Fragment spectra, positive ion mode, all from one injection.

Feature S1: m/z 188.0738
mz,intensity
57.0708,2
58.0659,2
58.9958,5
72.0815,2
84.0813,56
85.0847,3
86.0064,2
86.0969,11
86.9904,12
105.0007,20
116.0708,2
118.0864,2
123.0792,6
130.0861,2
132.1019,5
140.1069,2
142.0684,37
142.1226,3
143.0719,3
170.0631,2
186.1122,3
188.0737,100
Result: Ion formula C8H14NO2S+; adduct and structure open. Likely class: Carboxylic acids and derivatives. Retention time: 3.8 min. Collision energy 30.
Peak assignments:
57.0708 = C4H9+
58.0659 = C3H8N+
58.9958 = C2H3S+
72.0815 = C4H10N+
84.0813 = C5H10N+
86.0064 = C3H4NS+
86.0969 = C5H12N+
86.9904 = C3H3OS+
105.0007 = C3H5O2S+
140.1069 = C8H14NO+
142.0684 = C7H12NS+
188.0737 = precursor

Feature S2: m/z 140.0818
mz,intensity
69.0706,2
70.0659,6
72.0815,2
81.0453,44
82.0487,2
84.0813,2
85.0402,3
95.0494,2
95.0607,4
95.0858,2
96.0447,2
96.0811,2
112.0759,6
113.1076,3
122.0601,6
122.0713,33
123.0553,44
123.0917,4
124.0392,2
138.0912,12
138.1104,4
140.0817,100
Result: Ion C6H10N3O+, likely [M+H]+ of C6H9N3O; structure open. Retention time: 3.9 min. Collision energy 30.
Chance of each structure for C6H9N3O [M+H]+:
histidinal, NC(C=O)Cc1c[nH]cn1 (6%)
4-Amino-5-hydroxymethyl-2-methylpyrimidine, Cc1ncc(CO)c(=N)[nH]1 (4%)
other (90%)
Peak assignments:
70.0659 = C4H8N+
72.0815 = C4H10N+
81.0453 = C4H5N2+
85.0402 = C3H5N2O+
95.0607 = C5H7N2+
122.0713 = C6H8N3+
123.0553 = C6H7N2O+
140.0817 = precursor

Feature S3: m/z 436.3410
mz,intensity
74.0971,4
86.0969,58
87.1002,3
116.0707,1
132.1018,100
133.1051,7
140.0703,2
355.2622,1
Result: Ion formula probably C26H46NO4+. Retention time: 3.5 min. Collision energy 30.
Peak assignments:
86.0969 = C5H12N+
132.1018 = C6H14NO2+

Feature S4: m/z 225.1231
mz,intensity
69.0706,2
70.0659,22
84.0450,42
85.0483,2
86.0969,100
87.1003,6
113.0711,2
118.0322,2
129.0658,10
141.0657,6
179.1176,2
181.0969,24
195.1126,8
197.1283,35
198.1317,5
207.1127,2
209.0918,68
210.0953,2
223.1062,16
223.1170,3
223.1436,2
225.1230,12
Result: Ion formula C11H17N2O3+; adduct and structure open. Retention time: 3.9 min. Collision energy 30.
Peak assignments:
70.0659 = C4H8N+
84.0450 = C4H6NO+
86.0969 = C5H12N+
129.0658 = C5H9N2O2+
141.0657 = C6H9N2O2+
181.0969 = C9H13N2O2+
195.1126 = C10H15N2O2+
197.1283 = C10H17N2O2+
209.0918 = C10H13N2O3+
225.1230 = precursor

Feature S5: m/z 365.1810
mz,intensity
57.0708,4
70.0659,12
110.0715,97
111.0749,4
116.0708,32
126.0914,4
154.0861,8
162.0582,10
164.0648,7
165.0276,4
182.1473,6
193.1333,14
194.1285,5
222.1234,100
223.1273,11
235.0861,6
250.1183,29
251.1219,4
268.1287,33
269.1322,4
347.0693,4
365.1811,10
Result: Ion C17H25N4O5+, likely [M+H]+ of C17H24N4O5; structure open. Likely class: Carboxylic acids and derivatives. Retention time: 3.5 min. Collision energy 30.
Peak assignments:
70.0659 = C4H8N+
110.0715 = C5H8N3+
116.0708 = C5H10NO2+
154.0861 = C8H12NO2+
193.1333 = C11H17N2O+
194.1285 = C10H16N3O+
222.1234 = C11H16N3O2+
235.0861 = C15H11N2O+
250.1183 = C12H16N3O3+
268.1287 = C12H18N3O4+
365.1811 = precursor

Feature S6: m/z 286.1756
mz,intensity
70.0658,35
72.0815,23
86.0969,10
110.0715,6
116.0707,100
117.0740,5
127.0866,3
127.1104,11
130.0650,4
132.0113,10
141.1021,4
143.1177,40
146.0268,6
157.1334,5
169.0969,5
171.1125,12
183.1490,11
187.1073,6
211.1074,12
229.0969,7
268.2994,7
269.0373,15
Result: Ion C13H24N3O4+, likely [M+H]+ of C13H23N3O4; structure open. Likely class: Carboxylic acids and derivatives. Retention time: 3.9 min. Collision energy 30.
Chance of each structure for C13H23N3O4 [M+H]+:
Ala-Val-Pro, CC(N)C(=O)NC(C(=O)N1CCCC1C(=O)O)C(C)C (51%)
Val-Ala-Pro, CC(NC(=O)C(N)C(C)C)C(=O)N1CCCC1C(=O)O (4%)
CC(C)CC(N)C(=O)NCC(=O)N1CCCC1C(=O)O (4%)
other (41%)
Peak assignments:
70.0658 = C4H8N+
72.0815 = C4H10N+
86.0969 = C5H12N+
110.0715 = C5H8N3+
116.0707 = C5H10NO2+
143.1177 = C7H15N2O+
157.1334 = C8H17N2O+
169.0969 = C8H13N2O2+
171.1125 = C8H15N2O2+
183.1490 = C10H19N2O+
187.1073 = C8H15N2O3+
211.1074 = C10H15N2O3+

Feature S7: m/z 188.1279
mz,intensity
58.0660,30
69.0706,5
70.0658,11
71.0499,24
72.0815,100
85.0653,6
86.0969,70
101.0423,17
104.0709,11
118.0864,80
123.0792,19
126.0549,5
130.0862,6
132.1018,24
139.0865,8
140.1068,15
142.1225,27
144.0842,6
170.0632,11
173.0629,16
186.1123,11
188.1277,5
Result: Level 3: related to the [M+H]+ ion of a known compound, CCCC(NC(=O)CC)C(=O)O, with +CH2 (+14.0157 Da). (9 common, 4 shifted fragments) Likely C9H17NO3, observed as [M+H]+. The scaffold is a hypothesis. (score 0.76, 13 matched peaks). Retention time: 3.6 min. Collision energy 30.
Peak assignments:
58.0660 = C3H8N+
69.0706 = C5H9+
71.0499 = C4H7O+
72.0815 = C4H10N+
85.0653 = C5H9O+
86.0969 = C5H12N+
104.0709 = C4H10NO2+
118.0864 = C5H12NO2+
132.1018 = C6H14NO2+
142.1225 = C8H16NO+
188.1277 = precursor

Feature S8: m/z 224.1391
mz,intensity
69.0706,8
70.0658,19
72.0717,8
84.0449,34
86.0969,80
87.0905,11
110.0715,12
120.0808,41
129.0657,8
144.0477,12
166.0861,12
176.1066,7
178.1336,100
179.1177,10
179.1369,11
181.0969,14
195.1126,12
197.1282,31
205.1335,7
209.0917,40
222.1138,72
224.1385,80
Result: Ion C11H18N3O2+, likely [M+H]+ of C11H17N3O2; structure open. Likely class: Carboxylic acids and derivatives. Retention time: 3.6 min. Collision energy 30.
Peak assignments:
69.0706 = C5H9+
70.0658 = C4H8N+
84.0449 = C4H6NO+
86.0969 = C5H12N+
110.0715 = C5H8N3+
120.0808 = C8H10N+
129.0657 = C5H9N2O2+
166.0861 = C9H12NO2+
178.1336 = C10H16N3+
179.1177 = C10H15N2O+
181.0969 = C9H13N2O2+
195.1126 = C10H15N2O2+
197.1282 = C10H17N2O2+
224.1385 = precursor

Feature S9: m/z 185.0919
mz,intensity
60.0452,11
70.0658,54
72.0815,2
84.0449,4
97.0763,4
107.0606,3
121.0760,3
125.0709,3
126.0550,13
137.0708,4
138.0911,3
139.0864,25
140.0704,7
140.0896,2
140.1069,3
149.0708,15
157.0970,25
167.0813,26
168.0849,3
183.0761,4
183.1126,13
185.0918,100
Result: Ion formula C8H13N2O3+; adduct and structure open. Retention time: 3.9 min. Collision energy 30.
Peak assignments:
60.0452 = C2H6NO+
70.0658 = C4H8N+
72.0815 = C4H10N+
84.0449 = C4H6NO+
97.0763 = C5H9N2+
107.0606 = C6H7N2+
121.0760 = C7H9N2+
125.0709 = C6H9N2O+
126.0550 = C6H8NO2+
137.0708 = C7H9N2O+
139.0864 = C7H11N2O+
140.0704 = C7H10NO2+
149.0708 = C8H9N2O+
157.0970 = C7H13N2O2+
167.0813 = C8H11N2O2+
185.0918 = precursor

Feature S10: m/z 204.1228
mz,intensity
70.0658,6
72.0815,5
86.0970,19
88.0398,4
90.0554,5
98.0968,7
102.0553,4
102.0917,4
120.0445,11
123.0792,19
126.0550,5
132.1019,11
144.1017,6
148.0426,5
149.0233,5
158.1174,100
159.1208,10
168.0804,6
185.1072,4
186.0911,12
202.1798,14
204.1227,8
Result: Ion formula C9H18NO4+; adduct and structure open. Likely class: Carboxylic acids and derivatives. Retention time: 3.5 min. Collision energy 30.
Peak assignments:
70.0658 = C4H8N+
72.0815 = C4H10N+
86.0970 = C5H12N+
90.0554 = C3H8NO2+
98.0968 = C6H12N+
120.0445 = C7H6NO+
126.0550 = C6H8NO2+
132.1019 = C6H14NO2+
144.1017 = C7H14NO2+
158.1174 = C8H16NO2+
204.1227 = precursor

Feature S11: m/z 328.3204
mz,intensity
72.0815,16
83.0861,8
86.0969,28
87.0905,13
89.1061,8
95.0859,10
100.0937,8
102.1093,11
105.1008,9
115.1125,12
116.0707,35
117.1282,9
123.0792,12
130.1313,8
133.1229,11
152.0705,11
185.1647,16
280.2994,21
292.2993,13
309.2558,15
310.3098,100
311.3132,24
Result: Ion formula C20H42NO2+; adduct and structure open. Retention time: 3.6 min. Collision energy 30.
Peak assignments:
72.0815 = C4H10N+
83.0861 = C6H11+
86.0969 = C5H12N+
95.0859 = C7H11+
115.1125 = C7H15O+
116.0707 = C5H10NO2+
117.1282 = C7H17O+
133.1229 = C7H17O2+
280.2994 = C19H38N+
292.2993 = C20H38N+
310.3098 = C20H40NO+

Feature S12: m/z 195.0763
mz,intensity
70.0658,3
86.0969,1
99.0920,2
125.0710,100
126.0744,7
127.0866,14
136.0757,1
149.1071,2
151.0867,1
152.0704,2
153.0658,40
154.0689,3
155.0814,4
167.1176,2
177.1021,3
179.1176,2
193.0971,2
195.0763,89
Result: Ion formula C9H11N2O3+; adduct and structure open. Retention time: 3.9 min. Collision energy 30.
Peak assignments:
125.0710 = C6H9N2O+
153.0658 = C7H9N2O2+
195.0763 = precursor

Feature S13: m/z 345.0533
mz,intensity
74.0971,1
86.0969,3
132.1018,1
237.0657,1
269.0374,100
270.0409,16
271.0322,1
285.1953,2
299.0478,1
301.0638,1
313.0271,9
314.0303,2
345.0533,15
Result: Formula only (level 4): C16H12N2O5S, [M+H]+. Retention time: 3.6 min. Collision energy 30.
Peak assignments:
269.0374 = C14H9N2O2S+
313.0271 = C15H9N2O4S+
345.0533 = precursor

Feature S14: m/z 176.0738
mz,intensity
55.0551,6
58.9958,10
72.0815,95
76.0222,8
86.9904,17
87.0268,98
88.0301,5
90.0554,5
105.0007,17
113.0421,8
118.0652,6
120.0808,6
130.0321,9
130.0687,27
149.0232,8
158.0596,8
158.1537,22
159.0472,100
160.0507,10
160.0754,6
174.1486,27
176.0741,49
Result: Ion C7H14NO2S+, likely [M+H]+ of C7H13NO2S; structure open. Likely class: Carboxylic acids and derivatives. Retention time: 3.8 min. Collision energy 30.
Peak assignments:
55.0551 = C4H7+
58.9958 = C2H3S+
72.0815 = C4H10N+
76.0222 = C2H6NS+
86.9904 = C3H3OS+
87.0268 = C4H7S+
90.0554 = C3H8NO2+
105.0007 = C3H5O2S+
113.0421 = C6H9S+
130.0321 = C5H8NOS+
130.0687 = C6H12NS+
159.0472 = C7H11O2S+
176.0741 = precursor

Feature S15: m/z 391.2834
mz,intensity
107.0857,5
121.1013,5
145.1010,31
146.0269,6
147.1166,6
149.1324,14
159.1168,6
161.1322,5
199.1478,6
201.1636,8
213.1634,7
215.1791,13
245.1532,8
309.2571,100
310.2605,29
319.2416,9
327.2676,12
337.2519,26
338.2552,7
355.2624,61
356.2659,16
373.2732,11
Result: Neutral formula C24H38O4 ([M+H]+); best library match 12-Ketolithocholic acid, SMILES CC(CCC(=O)O)C1CCC2C3CCC4CC(O)CCC4(C)C3CC(=O)C12C. Compound class: Steroids and steroid derivatives. Retention time: 3.8 min. Collision energy 30.
Peak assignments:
107.0857 = C8H11+
121.1013 = C9H13+
145.1010 = C11H13+
147.1166 = C11H15+
149.1324 = C11H17+
159.1168 = C12H15+
161.1322 = C12H17+
199.1478 = C15H19+
201.1636 = C15H21+
213.1634 = C16H21+
215.1791 = C16H23+
245.1532 = C16H21O2+
309.2571 = C23H33+
319.2416 = C24H31+
327.2676 = C23H35O+
337.2519 = C24H33O+
355.2624 = C24H35O2+
373.2732 = C24H37O3+

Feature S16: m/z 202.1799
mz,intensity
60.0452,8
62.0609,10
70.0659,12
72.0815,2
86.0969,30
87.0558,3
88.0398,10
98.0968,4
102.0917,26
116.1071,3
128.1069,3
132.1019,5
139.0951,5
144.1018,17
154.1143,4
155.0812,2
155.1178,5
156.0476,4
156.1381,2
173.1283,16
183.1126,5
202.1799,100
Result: Ion formula C11H24NO2+; adduct and structure open. Retention time: 3.9 min. Collision energy 30.
Peak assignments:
60.0452 = C2H6NO+
62.0609 = C2H8NO+
70.0659 = C4H8N+
72.0815 = C4H10N+
86.0969 = C5H12N+
88.0398 = C3H6NO2+
98.0968 = C6H12N+
102.0917 = C5H12NO+
116.1071 = C6H14NO+
128.1069 = C7H14NO+
132.1019 = C6H14NO2+
144.1018 = C7H14NO2+
156.1381 = C9H18NO+
202.1799 = precursor

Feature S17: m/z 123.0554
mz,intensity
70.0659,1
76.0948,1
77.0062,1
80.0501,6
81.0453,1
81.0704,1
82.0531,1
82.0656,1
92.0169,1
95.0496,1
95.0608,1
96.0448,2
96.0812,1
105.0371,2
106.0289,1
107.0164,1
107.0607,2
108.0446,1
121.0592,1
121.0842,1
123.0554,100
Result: Ion formula C6H7N2O+; adduct and structure open. May be an in-source fragment. Retention time: 3.9 min. Collision energy 30.
Peak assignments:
80.0501 = C5H6N+
81.0453 = C4H5N2+
95.0608 = C5H7N2+
96.0448 = C5H6NO+
106.0289 = C6H4NO+
123.0554 = precursor

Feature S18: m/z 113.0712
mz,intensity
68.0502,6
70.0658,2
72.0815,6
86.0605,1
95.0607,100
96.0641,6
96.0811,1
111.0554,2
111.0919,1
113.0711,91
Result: Ion C5H9N2O+, likely [M+H]+ of C5H8N2O; structure open. Likely class: Azoles. Retention time: 3.9 min. Collision energy 30.
Chance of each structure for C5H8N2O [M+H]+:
OCCc1c[nH]cn1 (25%)
other (75%)
Peak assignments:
68.0502 = C4H6N+
95.0607 = C5H7N2+
113.0711 = precursor

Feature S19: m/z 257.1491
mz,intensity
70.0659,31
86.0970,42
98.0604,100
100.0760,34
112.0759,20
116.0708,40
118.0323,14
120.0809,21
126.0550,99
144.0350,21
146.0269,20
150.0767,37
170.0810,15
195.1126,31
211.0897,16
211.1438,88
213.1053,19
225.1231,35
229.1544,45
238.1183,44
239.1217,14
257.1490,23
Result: Ion C12H21N2O4+, likely [M+H]+ of C12H20N2O4; structure open. Retention time: 3.8 min. Collision energy 30.
Peak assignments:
70.0659 = C4H8N+
86.0970 = C5H12N+
98.0604 = C5H8NO+
100.0760 = C5H10NO+
112.0759 = C6H10NO+
116.0708 = C5H10NO2+
120.0809 = C8H10N+
126.0550 = C6H8NO2+
150.0767 = C5H12NO4+
170.0810 = C8H12NO3+
195.1126 = C10H15N2O2+
211.1438 = C11H19N2O2+
225.1231 = C11H17N2O3+
229.1544 = C11H21N2O3+
257.1490 = precursor

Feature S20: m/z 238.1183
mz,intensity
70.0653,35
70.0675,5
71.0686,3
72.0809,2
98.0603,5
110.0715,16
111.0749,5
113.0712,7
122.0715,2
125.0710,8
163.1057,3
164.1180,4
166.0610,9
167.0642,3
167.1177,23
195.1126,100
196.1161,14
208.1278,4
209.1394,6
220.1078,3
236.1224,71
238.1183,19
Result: Ion formula C11H16N3O3+; adduct and structure open. This ion alone may not settle the call. Retention time: 3.9 min. Collision energy 30.
Peak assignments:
70.0653 = C4H8N+
98.0603 = C5H8NO+
110.0715 = C5H8N3+
113.0712 = C5H9N2O+
125.0710 = C6H9N2O+
166.0610 = C7H8N3O2+
167.1177 = C9H15N2O+
195.1126 = C10H15N2O2+
238.1183 = precursor

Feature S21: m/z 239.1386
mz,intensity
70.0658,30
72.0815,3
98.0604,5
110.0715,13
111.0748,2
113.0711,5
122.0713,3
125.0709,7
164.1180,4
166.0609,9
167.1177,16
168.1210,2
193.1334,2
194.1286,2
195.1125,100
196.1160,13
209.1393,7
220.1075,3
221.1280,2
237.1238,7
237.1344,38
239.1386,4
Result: Ion formula C12H19N2O3+; adduct and structure open. Retention time: 3.8 min. Collision energy 30.
Peak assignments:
70.0658 = C4H8N+
98.0604 = C5H8NO+
113.0711 = C5H9N2O+
125.0709 = C6H9N2O+
167.1177 = C9H15N2O+
195.1125 = C10H15N2O2+
239.1386 = precursor

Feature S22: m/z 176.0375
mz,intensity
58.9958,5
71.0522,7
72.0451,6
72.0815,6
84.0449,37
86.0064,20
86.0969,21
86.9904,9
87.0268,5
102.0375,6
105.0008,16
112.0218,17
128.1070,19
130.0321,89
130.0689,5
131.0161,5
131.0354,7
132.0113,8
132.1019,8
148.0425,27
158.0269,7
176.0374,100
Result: Ion formula C6H10NO3S+; adduct and structure open. Likely class: Carboxylic acids and derivatives. Retention time: 3.9 min. Collision energy 30.
Peak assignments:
58.9958 = C2H3S+
72.0451 = C3H6NO+
72.0815 = C4H10N+
84.0449 = C4H6NO+
86.0064 = C3H4NS+
86.9904 = C3H3OS+
87.0268 = C4H7S+
102.0375 = C4H8NS+
105.0008 = C3H5O2S+
112.0218 = C5H6NS+
130.0321 = C5H8NOS+
131.0161 = C5H7O2S+
132.0113 = C4H6NO2S+
148.0425 = C5H10NO2S+
158.0269 = C6H8NO2S+
176.0374 = precursor

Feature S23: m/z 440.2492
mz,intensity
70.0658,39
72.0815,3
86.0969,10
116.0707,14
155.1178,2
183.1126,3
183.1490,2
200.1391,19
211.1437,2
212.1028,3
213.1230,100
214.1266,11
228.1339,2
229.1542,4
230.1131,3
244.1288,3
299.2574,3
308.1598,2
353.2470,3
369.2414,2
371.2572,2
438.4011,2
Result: Ion C20H34N5O6+, likely [M+H]+ of C20H33N5O6; structure open. Likely class: Polypeptides. Retention time: 4.0 min. Collision energy 30.
Chance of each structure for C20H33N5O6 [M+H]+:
CCC(C)C(NC(=O)C(N)CC(N)=O)C(=O)N1CCCC1C(=O)N1CCCC1C(=O)O (in silico) (15%)
other (85%)
Peak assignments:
70.0658 = C4H8N+
86.0969 = C5H12N+
116.0707 = C5H10NO2+
200.1391 = C9H18N3O2+
213.1230 = C10H17N2O3+

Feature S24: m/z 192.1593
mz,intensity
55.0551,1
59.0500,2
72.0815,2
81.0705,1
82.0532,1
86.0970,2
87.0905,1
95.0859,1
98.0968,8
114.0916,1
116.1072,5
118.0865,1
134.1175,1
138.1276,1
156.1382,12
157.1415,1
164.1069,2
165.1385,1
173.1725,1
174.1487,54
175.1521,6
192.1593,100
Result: Ion C9H22NO3+, likely [M+H]+ of C9H21NO3; structure open. Retention time: 3.7 min. Collision energy 30.
Chance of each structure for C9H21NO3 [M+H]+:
Triisopropanolamine, CC(O)CN(CC(C)O)CC(C)O (12%)
other (88%)
Peak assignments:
59.0500 = C3H7O+
98.0968 = C6H12N+
116.1072 = C6H14NO+
156.1382 = C9H18NO+
174.1487 = C9H20NO2+
192.1593 = precursor

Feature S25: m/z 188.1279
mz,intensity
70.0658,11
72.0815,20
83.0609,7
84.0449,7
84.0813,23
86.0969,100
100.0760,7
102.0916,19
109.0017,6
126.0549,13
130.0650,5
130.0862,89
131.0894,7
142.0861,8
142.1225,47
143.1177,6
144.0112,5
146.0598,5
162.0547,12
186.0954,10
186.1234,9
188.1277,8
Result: Ion C9H18NO3+, likely [M+H]+ of C9H17NO3; structure open. Likely class: Carboxylic acids and derivatives. Retention time: 3.9 min. Collision energy 30.
Peak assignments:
70.0658 = C4H8N+
72.0815 = C4H10N+
84.0449 = C4H6NO+
84.0813 = C5H10N+
86.0969 = C5H12N+
100.0760 = C5H10NO+
102.0916 = C5H12NO+
126.0549 = C6H8NO2+
130.0862 = C6H12NO2+
142.0861 = C7H12NO2+
142.1225 = C8H16NO+
188.1277 = precursor

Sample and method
Source: Mus musculus gut microbiota
Instrument: Thermo Q Exactive Orbitrap
Study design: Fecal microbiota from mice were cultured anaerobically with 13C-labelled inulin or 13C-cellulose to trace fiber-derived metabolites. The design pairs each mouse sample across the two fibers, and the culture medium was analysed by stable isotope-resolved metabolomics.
Time: 24 h
Method: HILIC positive mode
Dose: 4 g/L
Material: culture medium of fecal microbiota
Treatment: 13C-cellulose
Title: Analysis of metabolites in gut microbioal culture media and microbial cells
